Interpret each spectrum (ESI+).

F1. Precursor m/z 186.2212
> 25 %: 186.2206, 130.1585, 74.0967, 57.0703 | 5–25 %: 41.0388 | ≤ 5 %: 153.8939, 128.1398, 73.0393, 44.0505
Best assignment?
Ion formula C12H28N+; adduct and structure open. Likely class: Organonitrogen compounds.
Peaks:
186.2206 precursor
130.1585 C8H20N+ (loss of C4H8)
74.0967 C4H12N+ (loss of C8H16)
57.0703 C4H9+ (loss of C8H19N)
41.0388 C3H5+ (loss of C9H23N)

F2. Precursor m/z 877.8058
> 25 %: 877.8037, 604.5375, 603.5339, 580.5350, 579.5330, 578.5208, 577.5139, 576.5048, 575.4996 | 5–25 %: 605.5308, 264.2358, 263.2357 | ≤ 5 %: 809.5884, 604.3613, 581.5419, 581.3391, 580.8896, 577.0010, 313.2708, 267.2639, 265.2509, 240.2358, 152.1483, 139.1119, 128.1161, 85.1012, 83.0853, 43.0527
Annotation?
No confident match or formula.

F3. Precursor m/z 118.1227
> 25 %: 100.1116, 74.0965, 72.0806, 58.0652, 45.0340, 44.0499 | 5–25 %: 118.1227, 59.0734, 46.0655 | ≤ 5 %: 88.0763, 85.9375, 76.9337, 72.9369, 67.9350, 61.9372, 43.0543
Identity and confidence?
[M+H]+, C6H15NO, CCN(CC)CCO, N,N-Diethylethanolamine [level 2]. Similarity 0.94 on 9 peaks.
Peaks:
118.1227 precursor
100.1116 C6H14N+ (loss of H2O)
74.0965 C4H12N+ (loss of C2H4O)
72.0806 C4H10N+ (loss of C2H6O)
58.0652 C3H8N+ (loss of C3H8O)
46.0655 C2H8N+ (loss of C4H8O)
45.0340 C2H5O+ (loss of C4H11N)
44.0499 C2H6N+ (loss of C4H10O)

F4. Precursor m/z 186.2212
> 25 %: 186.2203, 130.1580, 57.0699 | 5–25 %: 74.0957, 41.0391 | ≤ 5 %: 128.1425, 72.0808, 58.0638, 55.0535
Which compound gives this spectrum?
Ion formula C12H28N+; adduct and structure open. Likely class: Organonitrogen compounds.
Peaks:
186.2203 precursor
130.1580 C8H20N+ (loss of C4H8)
128.1425 C8H18N+ (loss of C4H10)
74.0957 C4H12N+ (loss of C8H16)
72.0808 C4H10N+ (loss of C8H18)
57.0699 C4H9+ (loss of C8H19N)
41.0391 C3H5+ (loss of C9H23N)

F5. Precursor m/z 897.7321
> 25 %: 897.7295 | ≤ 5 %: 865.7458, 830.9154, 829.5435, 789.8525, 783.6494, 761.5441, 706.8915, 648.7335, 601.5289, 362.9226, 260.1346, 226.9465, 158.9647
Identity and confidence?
Not annotated.

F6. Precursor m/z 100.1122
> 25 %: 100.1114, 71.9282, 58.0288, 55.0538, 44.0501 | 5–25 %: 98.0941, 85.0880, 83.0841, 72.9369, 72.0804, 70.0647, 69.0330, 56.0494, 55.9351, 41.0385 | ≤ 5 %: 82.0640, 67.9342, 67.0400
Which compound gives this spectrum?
C6H14N+; most likely C6H13N as [M+H]+. No structure assigned.
Structure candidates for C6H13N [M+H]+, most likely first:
CC1CCCCN1: 0.13
Cyclohexylamine, NC1CCCCC1: 0.06
2,5-dimethylpyrrolidine, CC1CCC(C)N1: 0.03
other: 0.78
Peaks:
100.1114 precursor
72.0804 C4H10N+ (loss of C2H4)
70.0647 C4H8N+ (loss of C2H6)
56.0494 C3H6N+ (loss of C3H8)
55.0538 C4H7+ (loss of C2H7N)
44.0501 C2H6N+ (loss of C4H8)
41.0385 C3H5+ (loss of C3H9N)

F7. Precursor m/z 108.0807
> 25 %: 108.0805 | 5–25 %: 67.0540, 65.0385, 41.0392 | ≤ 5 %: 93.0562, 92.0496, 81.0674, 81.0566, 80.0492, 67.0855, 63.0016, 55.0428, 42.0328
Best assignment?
Ion formula C7H10N+; adduct and structure open. Likely class: Pyridines and derivatives.
Peaks:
108.0805 precursor
93.0562 C6H7N+•
92.0496 C6H6N+ (loss of CH4)
80.0492 C5H6N+ (loss of C2H4)
67.0540 C5H7+ (loss of C2H3N)
65.0385 C5H5+ (loss of C2H5N)
42.0328 C2H4N+ (loss of C5H6)
41.0392 C3H5+ (loss of C4H5N)

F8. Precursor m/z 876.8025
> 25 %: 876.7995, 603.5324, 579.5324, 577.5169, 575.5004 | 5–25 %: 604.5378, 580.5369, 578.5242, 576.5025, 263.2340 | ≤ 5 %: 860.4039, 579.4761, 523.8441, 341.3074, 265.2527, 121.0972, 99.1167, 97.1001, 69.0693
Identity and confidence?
triacylglycerol; TG 52:2; C55H102O6; [M+NH4]+.
Peaks:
876.7995 precursor
603.5324 C39H71O4+
579.5324 C37H71O4+
577.5169 C37H69O4+
575.5004 C37H67O4+

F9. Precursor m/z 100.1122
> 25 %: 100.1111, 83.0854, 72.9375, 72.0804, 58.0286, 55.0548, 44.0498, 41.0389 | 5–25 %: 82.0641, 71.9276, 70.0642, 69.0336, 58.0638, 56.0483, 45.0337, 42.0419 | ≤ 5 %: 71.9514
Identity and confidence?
C6H14N+; most likely C6H13N as [M+H]+. No structure assigned.
Structure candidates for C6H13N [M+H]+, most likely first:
CC1CCCCN1: 0.13
Cyclohexylamine, NC1CCCCC1: 0.06
2,5-dimethylpyrrolidine, CC1CCC(C)N1: 0.03
other: 0.78
Peaks:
100.1111 precursor
83.0854 C6H11+ (loss of NH3)
72.0804 C4H10N+ (loss of C2H4)
70.0642 C4H8N+ (loss of C2H6)
55.0548 C4H7+ (loss of C2H7N)
44.0498 C2H6N+ (loss of C4H8)
41.0389 C3H5+ (loss of C3H9N)

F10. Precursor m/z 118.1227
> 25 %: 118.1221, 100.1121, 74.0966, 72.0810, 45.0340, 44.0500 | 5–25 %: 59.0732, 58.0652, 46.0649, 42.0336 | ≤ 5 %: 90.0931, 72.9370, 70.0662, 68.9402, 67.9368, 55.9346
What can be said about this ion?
[M+H]+ of N,N-Diethylethanolamine (C6H15NO); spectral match. C(CO)N(CC)CC. Belongs to Organonitrogen compounds. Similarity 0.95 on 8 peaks.
Peaks:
118.1221 precursor
100.1121 C6H14N+ (loss of H2O)
74.0966 C4H12N+ (loss of C2H4O)
72.0810 C4H10N+ (loss of C2H6O)
58.0652 C3H8N+ (loss of C3H8O)
46.0649 C2H8N+ (loss of C4H8O)
45.0340 C2H5O+ (loss of C4H11N)
44.0500 C2H6N+ (loss of C4H10O)

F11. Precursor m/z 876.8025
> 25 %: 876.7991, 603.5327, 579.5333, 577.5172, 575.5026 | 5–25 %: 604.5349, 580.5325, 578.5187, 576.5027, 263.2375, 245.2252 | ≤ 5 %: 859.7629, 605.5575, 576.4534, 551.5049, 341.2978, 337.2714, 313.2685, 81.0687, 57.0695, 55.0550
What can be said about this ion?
Lipid: TG 52:2 (C55H102O6, [M+NH4]+).
Peaks:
876.7991 precursor
603.5327 C39H71O4+
579.5333 C37H71O4+
577.5172 C37H69O4+
575.5026 C37H67O4+
245.2252 C18H29+

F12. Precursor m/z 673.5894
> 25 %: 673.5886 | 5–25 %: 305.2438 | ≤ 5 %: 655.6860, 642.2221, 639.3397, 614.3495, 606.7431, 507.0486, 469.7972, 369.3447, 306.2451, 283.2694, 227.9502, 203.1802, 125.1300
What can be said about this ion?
No annotation.

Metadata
Organism: Homo sapiens
Acquired on: 6545 Q-TOF LC/MS
Title: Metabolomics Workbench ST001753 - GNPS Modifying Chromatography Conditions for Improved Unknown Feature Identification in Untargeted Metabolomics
Tags: GNPS
MassIVE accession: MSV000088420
